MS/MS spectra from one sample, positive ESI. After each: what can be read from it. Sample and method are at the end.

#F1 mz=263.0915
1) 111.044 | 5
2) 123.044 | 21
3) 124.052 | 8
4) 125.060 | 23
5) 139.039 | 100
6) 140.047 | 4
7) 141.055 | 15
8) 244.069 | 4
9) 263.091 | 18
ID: Putatively violaceol-II (C14H14O5, [M+H]+): Cc1cc(O)c(Oc2cc(C)cc(O)c2O)c(O)c1 Could also be violaceol i (Cc1cc(O)c(O)c(Oc2cc(C)cc(O)c2O)c1). Observed at 1953 s.
Peak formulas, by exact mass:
  111.044 C6H7O2+ (loss of C8H8O3)
  123.044 C7H7O2+ (loss of C7H8O3)
  125.060 C7H9O2+ (loss of C7H6O3)
  139.039 C7H7O3+ (loss of C7H8O2)
  141.055 C7H9O3+ (loss of C7H6O2)
  263.091 precursor

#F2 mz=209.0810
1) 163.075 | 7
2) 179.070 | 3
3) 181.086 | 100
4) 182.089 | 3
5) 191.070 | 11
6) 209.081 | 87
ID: The ion is C11H13O4+. Observed at 1954 s.
Peak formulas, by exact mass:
  163.075 C10H11O2+ (loss of CH2O2)
  181.086 C10H13O3+ (loss of CO)
  191.070 C11H11O3+ (loss of H2O)
  209.081 precursor

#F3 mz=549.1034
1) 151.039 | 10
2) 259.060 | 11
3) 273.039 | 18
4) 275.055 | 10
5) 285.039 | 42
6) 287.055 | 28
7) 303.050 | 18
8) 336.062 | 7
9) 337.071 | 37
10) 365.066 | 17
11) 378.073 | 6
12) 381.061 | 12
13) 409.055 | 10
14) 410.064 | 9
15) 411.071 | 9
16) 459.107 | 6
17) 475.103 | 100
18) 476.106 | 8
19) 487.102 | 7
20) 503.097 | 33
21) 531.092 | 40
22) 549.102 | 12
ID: The ion is best explained as C28H21O12+. Observed at 1955 s.
Peak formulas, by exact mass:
  151.039 C8H7O3+
  259.060 C14H11O5+
  273.039 C14H9O6+
  275.055 C14H11O6+
  285.039 C15H9O6+
  287.055 C15H11O6+
  303.050 C15H11O7+
  337.071 C19H13O6+
  365.066 C20H13O7+ (loss of C8H8O5)
  381.061 C20H13O8+ (loss of C8H8O4)
  409.055 C21H13O9+ (loss of C7H8O3)
  411.071 C21H15O9+ (loss of C7H6O3)
  459.107 C26H19O8+ (loss of C2H2O4)
  475.103 C26H19O9+ (loss of C2H2O3)
  487.102 C27H19O9+ (loss of CH2O3)
  503.097 C27H19O10+ (loss of CH2O2)
  531.092 C28H19O11+ (loss of H2O)
  549.102 precursor

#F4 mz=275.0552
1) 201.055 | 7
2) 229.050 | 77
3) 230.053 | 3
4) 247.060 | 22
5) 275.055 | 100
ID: The ion is C14H11O6+. Observed at 1955 s.
Peak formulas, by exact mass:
  201.055 C12H9O3+ (loss of C2H2O3)
  229.050 C13H9O4+ (loss of CH2O2)
  247.060 C13H11O5+ (loss of CO)
  275.055 precursor

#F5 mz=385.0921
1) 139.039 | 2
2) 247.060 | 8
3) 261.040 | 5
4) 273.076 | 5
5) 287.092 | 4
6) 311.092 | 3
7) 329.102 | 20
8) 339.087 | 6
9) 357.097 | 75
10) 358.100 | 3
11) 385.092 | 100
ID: The ion is C20H17O8+. Observed at 1956 s.
Peak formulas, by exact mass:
  247.060 C13H11O5+ (loss of C7H6O3)
  261.040 C13H9O6+ (loss of C7H8O2)
  273.076 C15H13O5+ (loss of C5H4O3)
  287.092 C16H15O5+ (loss of C4H2O3)
  329.102 C18H17O6+ (loss of C2O2)
  339.087 C19H15O6+ (loss of CH2O2)
  357.097 C19H17O7+ (loss of CO)
  385.092 precursor

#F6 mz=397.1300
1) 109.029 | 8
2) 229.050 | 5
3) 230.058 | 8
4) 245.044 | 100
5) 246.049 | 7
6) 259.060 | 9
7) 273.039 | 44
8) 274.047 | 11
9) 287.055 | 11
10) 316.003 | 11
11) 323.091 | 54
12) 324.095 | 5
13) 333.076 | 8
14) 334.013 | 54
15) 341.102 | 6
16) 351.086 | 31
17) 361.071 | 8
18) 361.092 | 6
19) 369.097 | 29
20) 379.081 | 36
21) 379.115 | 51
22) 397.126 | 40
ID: Not annotated. Observed at 1965 s.

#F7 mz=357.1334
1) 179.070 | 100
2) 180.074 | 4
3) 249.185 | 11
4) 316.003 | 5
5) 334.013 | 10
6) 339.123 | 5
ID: The ion is C20H21O6+. Observed at 1967 s.
Peak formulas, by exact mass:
  179.070 C10H11O3+ (loss of C10H10O3)
  339.123 C20H19O5+ (loss of H2O)

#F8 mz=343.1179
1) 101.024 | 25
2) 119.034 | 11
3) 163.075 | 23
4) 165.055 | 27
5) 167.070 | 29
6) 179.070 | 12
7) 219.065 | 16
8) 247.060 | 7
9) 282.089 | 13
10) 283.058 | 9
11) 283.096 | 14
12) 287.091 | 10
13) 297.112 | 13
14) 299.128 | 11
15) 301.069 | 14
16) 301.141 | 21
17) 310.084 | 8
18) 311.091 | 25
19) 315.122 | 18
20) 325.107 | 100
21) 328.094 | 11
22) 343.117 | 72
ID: The ion is C19H19O6+. Observed at 1968 s.
Peak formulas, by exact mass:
  101.024 C4H5O3+
  119.034 C4H7O4+
  163.075 C10H11O2+ (loss of C9H8O4)
  165.055 C9H9O3+ (loss of C10H10O3)
  167.070 C9H11O3+ (loss of C10H8O3)
  179.070 C10H11O3+ (loss of C9H8O3)
  219.065 C12H11O4+ (loss of C7H8O2)
  247.060 C13H11O5+ (loss of C6H8O)
  282.089 C17H14O4+•
  283.096 C17H15O4+ (loss of C2H4O2)
  287.091 C16H15O5+ (loss of C3H4O)
  297.112 C18H17O4+ (loss of CH2O2)
  299.128 C18H19O4+ (loss of CO2)
  311.091 C18H15O5+ (loss of CH4O)
  315.122 C18H19O5+ (loss of CO)
  325.107 C19H17O5+ (loss of H2O)
  328.094 C18H16O6+•
  343.117 precursor

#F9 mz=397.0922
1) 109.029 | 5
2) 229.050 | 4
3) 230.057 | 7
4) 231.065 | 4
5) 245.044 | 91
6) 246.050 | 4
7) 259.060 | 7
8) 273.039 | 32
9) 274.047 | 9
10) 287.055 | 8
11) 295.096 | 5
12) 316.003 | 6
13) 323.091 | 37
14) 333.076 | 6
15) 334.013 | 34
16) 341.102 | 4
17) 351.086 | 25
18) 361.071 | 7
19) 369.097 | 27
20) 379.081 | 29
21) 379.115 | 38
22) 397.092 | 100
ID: C21H17O8+; most likely C21H16O8 as [M+H]+. No structure assigned. Observed at 1968 s.
Candidates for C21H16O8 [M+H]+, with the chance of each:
  CC1=CC(=O)C2(O)C(=O)C3=C(O)C(=O)C4=C(Oc5cc(C)cc(O)c5O4)C3(C)C12: 20%
  CC1=CC(=O)C2(O)C(=O)C3=C(O)C(=O)C4=C(Oc5c(O)cc(C)cc5O4)C3(C)C12: 6%
  none of these: 74%
Peak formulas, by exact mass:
  109.029 C6H5O2+
  229.050 C13H9O4+ (loss of C8H8O4)
  231.065 C13H11O4+ (loss of C8H6O4)
  245.044 C13H9O5+ (loss of C8H8O3)
  259.060 C14H11O5+ (loss of C7H6O3)
  273.039 C14H9O6+ (loss of C7H8O2)
  274.047 C14H10O6+•
  287.055 C15H11O6+ (loss of C6H6O2)
  295.096 C18H15O4+ (loss of C3H2O4)
  323.091 C19H15O5+ (loss of C2H2O3)
  333.076 C20H13O5+ (loss of CH2O2 + H2O)
  341.102 C19H17O6+ (loss of C2O2)
  351.086 C20H15O6+ (loss of CH2O2)
  361.071 C21H13O6+ (loss of 2 H2O)
  369.097 C20H17O7+ (loss of CO)
  379.081 C21H15O7+ (loss of H2O)
  397.092 precursor

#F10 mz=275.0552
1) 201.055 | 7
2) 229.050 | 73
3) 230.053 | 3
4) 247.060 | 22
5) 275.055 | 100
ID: The ion is C14H11O6+. Observed at 1972 s.
Peak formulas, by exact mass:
  201.055 C12H9O3+ (loss of C2H2O3)
  229.050 C13H9O4+ (loss of CH2O2)
  247.060 C13H11O5+ (loss of CO)
  275.055 precursor

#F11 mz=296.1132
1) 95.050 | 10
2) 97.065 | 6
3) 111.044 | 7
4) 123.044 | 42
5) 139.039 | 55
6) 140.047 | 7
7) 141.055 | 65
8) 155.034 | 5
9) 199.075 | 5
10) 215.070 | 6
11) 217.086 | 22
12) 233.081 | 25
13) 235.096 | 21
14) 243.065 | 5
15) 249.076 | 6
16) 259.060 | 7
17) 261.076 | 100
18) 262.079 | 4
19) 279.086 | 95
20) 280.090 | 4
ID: C14H18NO6+; most likely C14H14O6 as [M+NH4]+. No structure assigned. Observed at 1972 s.
Peak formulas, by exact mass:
  95.050 C6H7O+
  97.065 C6H9O+ (loss of C8H9NO5)
  111.044 C6H7O2+ (loss of C8H11NO4)
  123.044 C7H7O2+ (loss of C7H11NO4)
  139.039 C7H7O3+ (loss of C7H11NO3)
  141.055 C7H9O3+ (loss of C7H9NO3)
  155.034 C7H7O4+ (loss of C7H11NO2)
  199.075 C13H11O2+ (loss of CH7NO4)
  215.070 C13H11O3+ (loss of CH7NO3)
  217.086 C13H13O3+ (loss of CH5NO3)
  233.081 C13H13O4+ (loss of CH5NO2)
  235.096 C13H15O4+ (loss of CH3NO2)
  243.065 C14H11O4+ (loss of 2 H2O + NH3)
  249.076 C13H13O5+ (loss of CH5NO)
  261.076 C14H13O5+ (loss of H2O + NH3)
  279.086 C14H15O6+ (loss of NH3)

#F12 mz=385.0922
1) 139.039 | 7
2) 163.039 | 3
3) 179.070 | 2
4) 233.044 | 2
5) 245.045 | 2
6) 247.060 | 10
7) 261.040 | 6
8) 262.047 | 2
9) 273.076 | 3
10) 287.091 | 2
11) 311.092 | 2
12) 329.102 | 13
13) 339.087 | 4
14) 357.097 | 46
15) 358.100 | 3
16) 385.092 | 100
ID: The ion is C20H17O8+. Observed at 1974 s.
Peak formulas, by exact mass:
  139.039 C7H7O3+
  163.039 C9H7O3+
  247.060 C13H11O5+ (loss of C7H6O3)
  261.040 C13H9O6+ (loss of C7H8O2)
  273.076 C15H13O5+ (loss of C5H4O3)
  287.091 C16H15O5+ (loss of C4H2O3)
  329.102 C18H17O6+ (loss of C2O2)
  339.087 C19H15O6+ (loss of CH2O2)
  357.097 C19H17O7+ (loss of CO)
  385.092 precursor

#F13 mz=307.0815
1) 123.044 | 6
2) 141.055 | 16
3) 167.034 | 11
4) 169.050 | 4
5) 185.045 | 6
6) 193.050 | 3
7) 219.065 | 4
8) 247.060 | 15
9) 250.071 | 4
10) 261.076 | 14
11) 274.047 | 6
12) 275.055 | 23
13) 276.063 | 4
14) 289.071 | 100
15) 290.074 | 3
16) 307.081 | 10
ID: The ion is C15H15O7+. Observed at 1974 s.
Peak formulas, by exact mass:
  123.044 C7H7O2+ (loss of C8H8O5)
  141.055 C7H9O3+ (loss of C8H6O4)
  167.034 C8H7O4+ (loss of C7H8O3)
  169.050 C8H9O4+ (loss of C7H6O3)
  185.045 C8H9O5+ (loss of C7H6O2)
  247.060 C13H11O5+ (loss of C2H4O2)
  261.076 C14H13O5+ (loss of CH2O2)
  275.055 C14H11O6+ (loss of CH4O)
  289.071 C15H13O6+ (loss of H2O)
  307.081 precursor

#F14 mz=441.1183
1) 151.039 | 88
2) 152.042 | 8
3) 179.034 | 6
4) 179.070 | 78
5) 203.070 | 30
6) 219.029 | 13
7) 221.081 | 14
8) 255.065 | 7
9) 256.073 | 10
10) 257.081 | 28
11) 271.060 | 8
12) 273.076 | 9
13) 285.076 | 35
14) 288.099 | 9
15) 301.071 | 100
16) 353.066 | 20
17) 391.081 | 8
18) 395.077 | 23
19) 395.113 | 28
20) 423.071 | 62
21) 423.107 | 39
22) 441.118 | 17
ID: The ion is C23H21O9+. Observed at 1976 s.
Peak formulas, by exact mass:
  151.039 C8H7O3+
  179.034 C9H7O4+
  179.070 C10H11O3+
  203.070 C12H11O3+
  219.029 C11H7O5+
  221.081 C12H13O4+
  255.065 C15H11O4+ (loss of C8H10O5)
  256.073 C15H12O4+•
  257.081 C15H13O4+ (loss of C8H8O5)
  271.060 C15H11O5+ (loss of C8H10O4)
  273.076 C15H13O5+ (loss of C8H8O4)
  285.076 C16H13O5+ (loss of C7H8O4)
  301.071 C16H13O6+ (loss of C7H8O3)
  353.066 C19H13O7+ (loss of C4H8O2)
  391.081 C22H15O7+ (loss of CH6O2)
  395.077 C21H15O8+ (loss of C2H6O)
  395.113 C22H19O7+ (loss of CH2O2)
  423.107 C23H19O8+ (loss of H2O)
  441.118 precursor

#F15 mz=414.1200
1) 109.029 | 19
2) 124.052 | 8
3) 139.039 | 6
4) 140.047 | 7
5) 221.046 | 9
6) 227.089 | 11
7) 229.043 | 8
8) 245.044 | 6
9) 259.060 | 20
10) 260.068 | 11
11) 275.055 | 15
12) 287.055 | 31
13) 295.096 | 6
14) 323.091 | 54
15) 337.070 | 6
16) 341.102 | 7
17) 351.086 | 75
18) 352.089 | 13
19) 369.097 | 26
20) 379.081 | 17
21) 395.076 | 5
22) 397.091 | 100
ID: C21H20NO8+; most likely C21H16O8 as [M+NH4]+. No structure assigned. Observed at 1982 s.
Candidates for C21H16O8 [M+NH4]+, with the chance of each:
  CC1=CC(=O)C2(O)C(=O)C3=C(O)C(=O)C4=C(Oc5cc(C)cc(O)c5O4)C3(C)C12: 23%
  CC1=CC(=O)C2(O)C(=O)C3=C(O)C(=O)C4=C(Oc5c(O)cc(C)cc5O4)C3(C)C12: 16%
  none of these: 61%
Peak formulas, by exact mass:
  109.029 C6H5O2+
  139.039 C7H7O3+
  245.044 C13H9O5+ (loss of C8H11NO3)
  259.060 C14H11O5+ (loss of C7H9NO3)
  260.068 C14H12O5+•
  275.055 C14H11O6+ (loss of C7H9NO2)
  287.055 C15H11O6+ (loss of C6H9NO2)
  295.096 C18H15O4+ (loss of C3H5NO4)
  323.091 C19H15O5+ (loss of C2H5NO3)
  337.070 C19H13O6+ (loss of C2H7NO2)
  341.102 C19H17O6+ (loss of C2H3NO2)
  351.086 C20H15O6+ (loss of CH5NO2)
  369.097 C20H17O7+ (loss of CH3NO)
  379.081 C21H15O7+ (loss of H2O + NH3)
  397.091 C21H17O8+ (loss of NH3)

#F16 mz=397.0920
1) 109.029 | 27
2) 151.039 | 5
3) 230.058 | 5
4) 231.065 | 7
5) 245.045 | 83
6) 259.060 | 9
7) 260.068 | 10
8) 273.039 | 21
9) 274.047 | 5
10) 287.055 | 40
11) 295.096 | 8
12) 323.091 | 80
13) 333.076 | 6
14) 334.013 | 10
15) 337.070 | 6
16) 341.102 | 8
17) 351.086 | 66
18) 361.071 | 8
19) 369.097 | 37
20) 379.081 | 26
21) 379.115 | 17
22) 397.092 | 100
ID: The ion is C21H17O8+. May be an in-source fragment of F15. Observed at 1984 s.
Peak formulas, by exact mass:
  109.029 C6H5O2+
  151.039 C8H7O3+
  231.065 C13H11O4+ (loss of C8H6O4)
  245.045 C13H9O5+ (loss of C8H8O3)
  259.060 C14H11O5+ (loss of C7H6O3)
  260.068 C14H12O5+•
  273.039 C14H9O6+ (loss of C7H8O2)
  287.055 C15H11O6+ (loss of C6H6O2)
  295.096 C18H15O4+ (loss of C3H2O4)
  323.091 C19H15O5+ (loss of C2H2O3)
  333.076 C20H13O5+ (loss of CH2O2 + H2O)
  337.070 C19H13O6+ (loss of C2H4O2)
  341.102 C19H17O6+ (loss of C2O2)
  351.086 C20H15O6+ (loss of CH2O2)
  361.071 C21H13O6+ (loss of 2 H2O)
  369.097 C20H17O7+ (loss of CO)
  379.081 C21H15O7+ (loss of H2O)
  397.092 precursor

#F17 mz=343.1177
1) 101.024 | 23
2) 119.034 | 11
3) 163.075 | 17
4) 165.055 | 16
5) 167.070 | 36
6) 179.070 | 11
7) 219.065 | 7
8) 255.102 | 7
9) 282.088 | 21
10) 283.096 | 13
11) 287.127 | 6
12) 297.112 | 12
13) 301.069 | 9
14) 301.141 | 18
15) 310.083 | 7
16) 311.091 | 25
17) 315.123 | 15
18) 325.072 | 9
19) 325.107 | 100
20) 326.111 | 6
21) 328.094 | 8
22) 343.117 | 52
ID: The ion is C19H19O6+. Observed at 1985 s.
Peak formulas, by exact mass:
  101.024 C4H5O3+
  119.034 C4H7O4+
  163.075 C10H11O2+ (loss of C9H8O4)
  165.055 C9H9O3+ (loss of C10H10O3)
  167.070 C9H11O3+ (loss of C10H8O3)
  179.070 C10H11O3+ (loss of C9H8O3)
  219.065 C12H11O4+ (loss of C7H8O2)
  255.102 C16H15O3+ (loss of C3H4O3)
  282.088 C17H14O4+•
  283.096 C17H15O4+ (loss of C2H4O2)
  287.127 C17H19O4+ (loss of C2O2)
  297.112 C18H17O4+ (loss of CH2O2)
  311.091 C18H15O5+ (loss of CH4O)
  315.123 C18H19O5+ (loss of CO)
  325.107 C19H17O5+ (loss of H2O)
  343.117 precursor

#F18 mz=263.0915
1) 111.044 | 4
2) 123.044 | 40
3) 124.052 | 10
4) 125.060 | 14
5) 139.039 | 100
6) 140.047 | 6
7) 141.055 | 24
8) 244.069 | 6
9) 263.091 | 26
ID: C14H14O5, seen as [M+H]+. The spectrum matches violaceol-II, Cc1cc(O)c(Oc2cc(C)cc(O)c2O)c(O)c1 (MSI level 2). Could also be violaceol i (Cc1cc(O)c(O)c(Oc2cc(C)cc(O)c2O)c1). Class: Benzenoids > Benzene and substituted derivatives. Observed at 1986 s.
Peak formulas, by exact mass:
  111.044 C6H7O2+ (loss of C8H8O3)
  123.044 C7H7O2+ (loss of C7H8O3)
  125.060 C7H9O2+ (loss of C7H6O3)
  139.039 C7H7O3+ (loss of C7H8O2)
  141.055 C7H9O3+ (loss of C7H6O2)
  263.091 precursor

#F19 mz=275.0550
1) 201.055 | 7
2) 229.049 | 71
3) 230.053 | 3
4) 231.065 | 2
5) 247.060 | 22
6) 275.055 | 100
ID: The ion is C14H11O6+. Observed at 1988 s.
Peak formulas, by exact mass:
  201.055 C12H9O3+ (loss of C2H2O3)
  229.049 C13H9O4+ (loss of CH2O2)
  247.060 C13H11O5+ (loss of CO)
  275.055 precursor

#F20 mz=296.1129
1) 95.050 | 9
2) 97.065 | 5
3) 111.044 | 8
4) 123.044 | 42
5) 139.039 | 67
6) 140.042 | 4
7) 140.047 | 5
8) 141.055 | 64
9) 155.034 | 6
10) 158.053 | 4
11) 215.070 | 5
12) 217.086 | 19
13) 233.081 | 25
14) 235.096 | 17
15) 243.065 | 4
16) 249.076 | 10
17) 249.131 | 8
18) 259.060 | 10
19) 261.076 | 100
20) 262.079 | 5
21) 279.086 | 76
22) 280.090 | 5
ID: C14H18NO6+; most likely C14H14O6 as [M+NH4]+. No structure assigned. Observed at 1988 s.
Peak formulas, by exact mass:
  95.050 C6H7O+
  97.065 C6H9O+ (loss of C8H9NO5)
  111.044 C6H7O2+ (loss of C8H11NO4)
  123.044 C7H7O2+ (loss of C7H11NO4)
  139.039 C7H7O3+ (loss of C7H11NO3)
  141.055 C7H9O3+ (loss of C7H9NO3)
  155.034 C7H7O4+ (loss of C7H11NO2)
  215.070 C13H11O3+ (loss of CH7NO3)
  217.086 C13H13O3+ (loss of CH5NO3)
  233.081 C13H13O4+ (loss of CH5NO2)
  235.096 C13H15O4+ (loss of CH3NO2)
  243.065 C14H11O4+ (loss of 2 H2O + NH3)
  249.076 C13H13O5+ (loss of CH5NO)
  261.076 C14H13O5+ (loss of H2O + NH3)
  279.086 C14H15O6+ (loss of NH3)

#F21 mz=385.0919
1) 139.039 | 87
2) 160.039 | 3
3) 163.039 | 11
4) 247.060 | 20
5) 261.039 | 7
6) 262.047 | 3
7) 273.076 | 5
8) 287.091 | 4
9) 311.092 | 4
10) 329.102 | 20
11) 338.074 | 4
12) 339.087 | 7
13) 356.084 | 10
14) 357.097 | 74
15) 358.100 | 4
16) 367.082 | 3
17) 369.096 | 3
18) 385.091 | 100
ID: C20H17O8+; most likely C20H16O8 as [M+H]+. No structure assigned. Observed at 1990 s.
Candidates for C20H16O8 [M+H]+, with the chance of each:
  O=c1c(O)cccc2c(C3Oc4cc(O)cc(O)c4CC3O)cc(O)c(O)c12: 45%
  none of these: 55%
Peak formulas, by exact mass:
  139.039 C7H7O3+
  163.039 C9H7O3+
  247.060 C13H11O5+ (loss of C7H6O3)
  261.039 C13H9O6+ (loss of C7H8O2)
  273.076 C15H13O5+ (loss of C5H4O3)
  287.091 C16H15O5+ (loss of C4H2O3)
  311.092 C18H15O5+ (loss of C2H2O3)
  329.102 C18H17O6+ (loss of C2O2)
  339.087 C19H15O6+ (loss of CH2O2)
  357.097 C19H17O7+ (loss of CO)
  385.091 precursor

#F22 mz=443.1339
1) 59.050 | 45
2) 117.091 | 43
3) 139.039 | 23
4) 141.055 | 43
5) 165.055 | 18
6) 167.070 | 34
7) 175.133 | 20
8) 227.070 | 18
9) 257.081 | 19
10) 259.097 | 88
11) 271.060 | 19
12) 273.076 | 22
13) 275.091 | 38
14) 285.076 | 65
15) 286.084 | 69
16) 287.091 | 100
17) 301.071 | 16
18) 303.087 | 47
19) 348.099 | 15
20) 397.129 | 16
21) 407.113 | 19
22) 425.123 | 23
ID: The ion is C23H23O9+. Observed at 1992 s.
Peak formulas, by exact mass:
  59.050 C3H7O+
  117.091 C6H13O2+
  139.039 C7H7O3+
  141.055 C7H9O3+
  165.055 C9H9O3+
  167.070 C9H11O3+
  227.070 C14H11O3+
  257.081 C15H13O4+ (loss of C8H10O5)
  259.097 C15H15O4+ (loss of C8H8O5)
  271.060 C15H11O5+ (loss of C8H12O4)
  273.076 C15H13O5+ (loss of C8H10O4)
  275.091 C15H15O5+ (loss of C8H8O4)
  285.076 C16H13O5+ (loss of C7H10O4)
  286.084 C16H14O5+•
  287.091 C16H15O5+ (loss of C7H8O4)
  301.071 C16H13O6+ (loss of C7H10O3)
  303.087 C16H15O6+ (loss of C7H8O3)
  348.099 C21H16O5+•
  397.129 C22H21O7+ (loss of CH2O2)
  407.113 C23H19O7+ (loss of 2 H2O)
  425.123 C23H21O8+ (loss of H2O)

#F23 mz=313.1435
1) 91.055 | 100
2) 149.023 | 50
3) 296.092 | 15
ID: The ion is C19H21O4+. Class: Benzene and substituted derivatives. Observed at 1994 s.
Peak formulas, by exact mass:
  91.055 C7H7+
  149.023 C8H5O3+ (loss of C11H16O)

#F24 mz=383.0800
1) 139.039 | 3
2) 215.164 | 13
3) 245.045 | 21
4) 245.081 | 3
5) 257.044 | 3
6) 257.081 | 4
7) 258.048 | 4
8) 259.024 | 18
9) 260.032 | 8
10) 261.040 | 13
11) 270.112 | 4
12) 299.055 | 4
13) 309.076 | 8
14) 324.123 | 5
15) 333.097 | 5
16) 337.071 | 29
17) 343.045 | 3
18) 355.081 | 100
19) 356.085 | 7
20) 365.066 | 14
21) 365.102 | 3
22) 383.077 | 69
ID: Unassigned. Observed at 1994 s.

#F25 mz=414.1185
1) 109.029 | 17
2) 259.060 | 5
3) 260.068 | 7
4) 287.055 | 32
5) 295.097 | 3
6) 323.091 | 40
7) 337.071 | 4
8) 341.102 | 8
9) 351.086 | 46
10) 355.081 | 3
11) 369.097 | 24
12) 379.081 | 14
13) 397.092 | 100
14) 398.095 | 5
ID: C21H20NO8+; most likely C21H16O8 as [M+NH4]+. No structure assigned. Observed at 1999 s.
Candidates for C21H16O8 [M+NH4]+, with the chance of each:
  CC1=CC(=O)C2(O)C(=O)C3=C(O)C(=O)C4=C(Oc5cc(C)cc(O)c5O4)C3(C)C12: 23%
  CC1=CC(=O)C2(O)C(=O)C3=C(O)C(=O)C4=C(Oc5c(O)cc(C)cc5O4)C3(C)C12: 16%
  none of these: 61%
Peak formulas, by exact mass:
  109.029 C6H5O2+
  259.060 C14H11O5+ (loss of C7H9NO3)
  287.055 C15H11O6+ (loss of C6H9NO2)
  323.091 C19H15O5+ (loss of C2H5NO3)
  341.102 C19H17O6+ (loss of C2H3NO2)
  351.086 C20H15O6+ (loss of CH5NO2)
  369.097 C20H17O7+ (loss of CH3NO)
  379.081 C21H15O7+ (loss of H2O + NH3)
  397.092 C21H17O8+ (loss of NH3)

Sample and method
Organism or sample type: Aspergillus nidulans
MS platform: Q Exactive
Preparation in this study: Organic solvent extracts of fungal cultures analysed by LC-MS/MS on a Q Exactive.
Strain: FGSC A4
Genotype: rpdA knockdown
Extract: organic solvent extract
Dataset: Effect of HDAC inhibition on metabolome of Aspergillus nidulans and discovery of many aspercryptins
Keywords: HDAC inhibition, natural products, Secondary Metabolites, aspercryptin, fellutamide
Accession: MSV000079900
